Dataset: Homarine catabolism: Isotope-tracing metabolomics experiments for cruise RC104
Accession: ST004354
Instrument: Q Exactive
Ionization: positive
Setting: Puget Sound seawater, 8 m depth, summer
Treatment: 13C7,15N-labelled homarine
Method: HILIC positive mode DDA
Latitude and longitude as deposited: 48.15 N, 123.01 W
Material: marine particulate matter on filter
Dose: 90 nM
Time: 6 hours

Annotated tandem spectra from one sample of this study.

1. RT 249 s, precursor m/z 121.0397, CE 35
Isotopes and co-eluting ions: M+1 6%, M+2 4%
66.035	16 C4H4N+
93.045	330 C5H5N2+
121.040	999 C6H5N2O+ precursor
Call: The ion is C6H5N2O+.
Candidates for C6H4N2O [M+H]+, with the chance of each: 2-formylpyrrole-1-carbonitrile, N#Cn1cccc1C=O (0.04); pyrrolo[1,2-a]imidazol-5-one, O=C1C=Cc2nccn21 (0.04); 5-formyl-1H-pyrrole-2-carbonitrile, N#Cc1ccc(C=O)[nH]1 (0.04); something else (0.88)

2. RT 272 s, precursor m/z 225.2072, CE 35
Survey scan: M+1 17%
70.066	161 C4H8N+
96.081	999 C6H10N+
98.061	44
113.108	72 C6H13N2+
139.123	212 C8H15N2+
143.009	41
149.181	43
153.998	53
155.107	40
165.139	62 C10H17N2+
179.118	72
180.175	84
184.889	71
191.831	41
207.858	42
208.170	106
208.181	726 C12H22N3+
208.760	42
210.072	41
213.070	37
218.758	182
225.207	649 C12H25N4+ precursor
Call: Likely formula C12H24N4 ([M+H]+, ion C12H25N4+).
Candidates for C12H24N4 [M+H]+, with the chance of each: CC1CC2NC(C)NC3NC(C)CC(N1)C23 (0.14); 5,12-dimethyl-1,4,8,11-tetrazacyclotetradeca-4,11-diene, CC1=NCCNCCC(C)=NCCNCC1 (0.10); CC1CC2NC(C)CC3NC(C)CC(N1)N32 (0.04); something else (0.72)

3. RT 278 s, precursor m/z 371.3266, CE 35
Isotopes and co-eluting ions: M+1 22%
57.071	36
69.071	39
71.086	43 C5H11+
74.942	35
81.070	52 C6H9+
95.086	72 C7H11+
165.874	40
166.128	40
237.079	37
268.263	999 C17H34NO+
301.984	160
336.326	48
353.351	73
365.947	38
Call: The ion is C21H43N2O3+.

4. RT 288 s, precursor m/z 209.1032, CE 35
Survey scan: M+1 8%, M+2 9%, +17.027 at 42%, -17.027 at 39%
59.050	53 C3H7O+
77.060	28
87.045	167 C4H7O2+
89.060	79
103.039	222
103.076	38
106.065	20
107.071	25
124.076	20
147.055	41 C8H7N2O+
149.071	231 C8H9N2O+
163.096	119
175.050	95
192.077	999 C9H10N3O2+
209.103	101 C9H13N4O2+ precursor
Call: The ion is C9H13N4O2+.

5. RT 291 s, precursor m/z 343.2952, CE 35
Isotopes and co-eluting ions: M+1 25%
71.086	24
85.102	30
95.086	32
109.102	27
154.123	24
183.174	31
240.232	999 C15H30NO+
301.988	73
Call: The ion is C19H39N2O3+.

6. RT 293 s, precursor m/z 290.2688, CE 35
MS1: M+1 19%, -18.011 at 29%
59.988	41
74.061	61 C3H8NO+
88.076	113 C4H10NO+
109.121	44
122.081	88 C4H12NO3+
144.927	55
242.247	332 C15H32NO+
290.268	999 C16H36NO3+ precursor
Call: The ion is C16H36NO3+.
Candidates for C16H36NO3 [M]+, with the chance of each: dodecyl-hydroxy-bis(2-hydroxyethyl)azanium, CCCCCCCCCCCC[N+](O)(CCO)CCO (0.30); CCCCCCCCCCCC[N+](CO)(CO)CCO (in silico) (0.03); something else (0.67)

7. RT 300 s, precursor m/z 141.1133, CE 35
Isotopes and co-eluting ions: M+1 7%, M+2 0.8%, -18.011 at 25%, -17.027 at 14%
58.066	75 C3H8N+
71.061	75 C3H7N2+
85.077	425 C4H9N2+
95.050	67
98.072	248 C4H8N3+
112.087	916 C5H10N3+
141.113	999 C6H13N4+ precursor
Call: Methenamine, C6H12N4, [M+H]+, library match (level 2). SMILES C1N2CN3CN1CN(C2)C3

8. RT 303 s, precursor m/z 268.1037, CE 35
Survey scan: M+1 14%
136.062	999 C5H6N5+
217.796	24
268.104	214 C10H14N5O4+ precursor
Call: The ion is C10H14N5O4+.
Candidates for C10H13N5O4 [M+H]+, with the chance of each: 2-(hydroxymethyl)-5-(2-imino-1H-purin-9-yl)oxolane-3,4-diol, N=c1nc2c(c[nH]1)ncn2C1OC(CO)C(O)C1O (0.14); Adenosine, Nc1ncnc2c1ncn2C1OC(CO)C(O)C1O (0.08); 2-(6-aminopurin-9-yl)-5-methoxyoxolane-3,4-diol, COC1OC(n2cnc3c(N)ncnc32)C(O)C1O (0.07); Nc1nncc2c1ncn2C1OC(CO)C(O)C1O (0.03); something else (0.68)

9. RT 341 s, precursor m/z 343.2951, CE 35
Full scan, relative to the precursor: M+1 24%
57.071	31 C4H9+
95.086	22 C7H11+
163.075	22
183.174	33 C12H23O+
240.232	999 C15H30NO+
Call: C19H38N2O3, seen as [M+H]+. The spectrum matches Lauramidopropyl betaine, CCCCCCCCCCCC(=O)NCCC[N+](C)(C)CC(=O)[O-] (MSI level 2). The spectrum does not place double bonds or branches.

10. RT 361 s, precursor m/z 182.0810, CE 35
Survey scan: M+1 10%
94.066	12 C6H8N+
96.081	11 C6H10N+
122.060	6 C7H8NO+
124.039	11 C6H6NO2+
136.076	30 C8H10NO+
138.055	31 C7H8NO2+
140.071	12 C7H10NO2+
164.071	7 C9H10NO2+
167.058	88 C8H9NO3+•
182.081	999 C9H12NO3+ precursor
Call: Likely formula C9H11NO3 ([M+H]+, ion C9H12NO3+).

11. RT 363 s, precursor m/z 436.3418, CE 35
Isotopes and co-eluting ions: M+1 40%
118.996	278
131.108	289
149.023	999 C8H5O3+
216.948	273
278.212	290 C17H28NO2+
Call: The ion is C26H46NO4+.

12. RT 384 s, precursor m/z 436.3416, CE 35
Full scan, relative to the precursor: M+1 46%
57.071	284 C4H9+
67.010	263
101.026	288
104.905	235
107.036	242
124.018	233
149.024	999 C8H5O3+
198.056	238
297.363	270
309.898	231
351.807	271
Call: The ion is C26H46NO4+.

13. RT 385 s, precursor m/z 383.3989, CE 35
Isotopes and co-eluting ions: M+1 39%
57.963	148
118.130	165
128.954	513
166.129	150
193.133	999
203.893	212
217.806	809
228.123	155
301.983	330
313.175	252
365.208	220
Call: Unassigned.

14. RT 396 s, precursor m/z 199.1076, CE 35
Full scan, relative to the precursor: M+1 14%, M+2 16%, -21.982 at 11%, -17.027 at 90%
69.071	102 C5H9+
74.097	265 C4H12N+
83.086	44 C6H11+
95.050	42 C6H7O+
100.076	59 C5H10NO+
111.117	72 C8H15+
126.092	29
127.058	32
137.071	262 C7H9N2O+
137.108	55 C8H13N2+
141.000	103
148.809	26
151.073	50
152.048	33
153.090	28
154.053	50
155.081	999 C7H11N2O2+
182.154	29
199.108	663 C9H15N2O3+ precursor
Call: The ion is C9H15N2O3+.
Candidates for C9H14N2O3 [M+H]+, with the chance of each: CC(O)C(Cc1cncn1C)C(=O)O (in silico) (0.13); something else (0.87)

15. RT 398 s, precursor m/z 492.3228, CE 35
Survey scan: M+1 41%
57.071	184 C4H9+
123.941	157
179.071	155
226.909	169
245.798	182
251.046	999 C12H12O4P+
266.920	177
307.109	764 C16H20O4P+
323.074	161
363.172	908 C20H28O4P+
419.233	665
429.156	189
458.720	190
475.297	331
Call: Likely formula C28H43O4P ([M+NH4]+, ion C28H47NO4P+). Likely class: Organic phosphoric acids and derivatives.
Candidates for C28H43O4P [M+NH4]+, with the chance of each: bis(2,4-ditert-butylphenyl) hydrogen phosphate, CC(C)(C)c1ccc(OP(=O)(O)Oc2ccc(C(C)(C)C)cc2C(C)(C)C)c(C(C)(C)C)c1 (0.53); bis(2,6-ditert-butylphenyl) hydrogen phosphate, CC(C)(C)c1cccc(C(C)(C)C)c1OP(=O)(O)Oc1c(C(C)(C)C)cccc1C(C)(C)C (0.04); bis(3,5-ditert-butylphenyl) hydrogen phosphate, CC(C)(C)c1cc(OP(=O)(O)Oc2cc(C(C)(C)C)cc(C(C)(C)C)c2)cc(C(C)(C)C)c1 (0.03); something else (0.40)

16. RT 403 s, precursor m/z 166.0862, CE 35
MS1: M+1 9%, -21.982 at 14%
103.055	28 C8H7+
107.050	23 C7H7O+
120.081	999 C8H10N+
131.049	29 C9H7O+
166.086	68 C9H12NO2+ precursor
Call: C9H11NO2, seen as [M+H]+. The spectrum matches Phenylalanine, NC(Cc1ccccc1)C(=O)O (MSI level 2).

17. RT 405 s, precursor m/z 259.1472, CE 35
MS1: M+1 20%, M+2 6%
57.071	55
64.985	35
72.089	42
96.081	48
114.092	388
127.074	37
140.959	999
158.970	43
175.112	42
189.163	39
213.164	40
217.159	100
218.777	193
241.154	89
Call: Not annotated.

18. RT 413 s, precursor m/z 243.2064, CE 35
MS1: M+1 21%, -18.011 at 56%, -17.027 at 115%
68.048	126
86.097	115 C5H12N+
95.086	143 C7H11+
97.102	173 C7H13+
104.063	108 C8H8+•
104.969	121
107.086	128 C8H11+
108.899	109
144.928	190
163.085	115
180.174	204 C12H22N+
226.180	999 C13H24NO2+
243.207	226 C13H27N2O2+ precursor
Call: The ion is C13H27N2O2+.

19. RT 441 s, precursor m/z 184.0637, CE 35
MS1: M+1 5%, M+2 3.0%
86.097	37
104.107	999 C5H14NO+
184.064	908 C5H14NO4S+ precursor
Call: The ion is C5H14NO4S+.

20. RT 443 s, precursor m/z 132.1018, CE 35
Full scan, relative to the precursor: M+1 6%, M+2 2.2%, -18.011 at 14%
58.066	155 C3H8N+
59.074	155
86.097	112 C5H12N+
132.102	999 C6H14NO2+ precursor
Call: The ion is C6H14NO2+.
Candidates for C6H13NO2 [M+H]+, with the chance of each: Alanine betaine, CC(C(=O)[O-])[N+](C)(C)C (0.27); something else (0.73)

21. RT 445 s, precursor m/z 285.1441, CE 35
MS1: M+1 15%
138.055	16 C7H8NO2+
144.927	11
149.071	8
166.050	6
179.082	11 C9H11N2O2+
195.077	7
195.113	19 C10H15N2O2+
197.092	309 C9H13N2O3+
224.115	7
226.131	116 C11H18N2O3+•
239.103	20 C11H15N2O4+
239.139	7
241.082	188 C10H13N2O5+
270.121	121 C12H18N2O5+•
285.144	999 C13H21N2O5+ precursor
Call: [M+H]+, C13H20N2O5, CC=CNC1=C(OC)C(=NCC(=O)O)CC(O)(CO)C1, Palythene [level 2] Ambiguous: CCC=NC1=C(OC)C(=NCC(=O)O)CC(O)(CO)C1 fits too.

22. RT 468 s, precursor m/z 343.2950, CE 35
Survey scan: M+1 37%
71.086	25
83.086	21
85.102	29
95.035	22
95.086	30
145.042	20
174.014	22
226.891	27
240.232	999 C15H30NO+
270.287	21
343.296	24 C19H39N2O3+ precursor
Call: The ion is C19H39N2O3+. Likely class: Carboxylic acids and derivatives.
